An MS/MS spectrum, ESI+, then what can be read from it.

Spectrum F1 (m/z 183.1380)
69.0696 | 5.6 <C5H9+ loss of C6H10O2>; 71.0489 | 4.5 <C4H7O+ loss of C7H12O>; 73.0645 | 37.2 <C4H9O+ loss of C7H10O>; 81.0696 | 11.2 <C6H9+ loss of C5H10O2>; 85.0645 | 7.3 <C5H9O+ loss of C6H10O>; 95.0853 | 18.8 <C7H11+ loss of C4H8O2>; 97.0645 | 7.3 <C6H9O+ loss of C5H10O>; 99.0803 | 6.2 <C6H11O+ loss of C5H8O>; 107.0853 | 14.2 <C8H11+ loss of C3H8O2>; 109.0647 | 9.6 <C7H9O+ loss of C4H10O>; 109.1010 | 8.5 <C8H13+ loss of C3H6O2>; 111.0803 | 9.8 <C7H11O+ loss of C4H8O>; 113.0595 | 8.9 <C6H9O2+ loss of C5H10>; 119.0851 | 4.4 <C9H11+ loss of C2H8O2>; 121.1010 | 6.8 <C9H13+ loss of C2H6O2>; 123.0803 | 22.8 <C8H11O+ loss of C3H8O>; 123.1166 | 8.4 <C9H15+ loss of C2H4O2>; 125.0960 | 100.0 <C8H13O+ loss of C3H6O>; 127.0753 | 4.3 <C7H11O2+ loss of C4H8>; 135.1167 | 11.1 <C10H15+ loss of CH4O2>; 137.0960 | 7.7 <C9H13O+ loss of C2H6O>; 137.1324 | 16.2 <C10H17+ loss of CH2O2>; 147.1167 | 5.2 <C11H15+ loss of 2 H2O>; 153.1273 | 43.1 <C10H17O+ loss of CH2O>; 155.0853 | 4.3; 165.0908 | 6.9; 165.1273 | 18.3 <C11H17O+ loss of H2O>; 183.1378 | 53.1 <C11H19O2+ precursor>
Best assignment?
Composition C11H19O2+; not identified further. RT = 6.2 min

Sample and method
Organism: Ostreopsis
MS platform: LTQ Orbitrap Elite
Study design: Non-targeted LC-MS/MS of the exometabolome of an Ostreopsis dinoflagellate culture. Supernatant was extracted on PPL cartridges at pH 2 and pH 8 and compared with blanks and a palytoxin standard.
Preparation in this study: Culture supernatant extracted by solid phase extraction on PPL at pH 2 or pH 8, eluted with methanol; LC-MS/MS on LTQ Orbitrap Elite, HCD 25 fragmentation in some runs.
Sample metadata: extract: PPL solid phase extraction at pH 8; material: culture supernatant
Title: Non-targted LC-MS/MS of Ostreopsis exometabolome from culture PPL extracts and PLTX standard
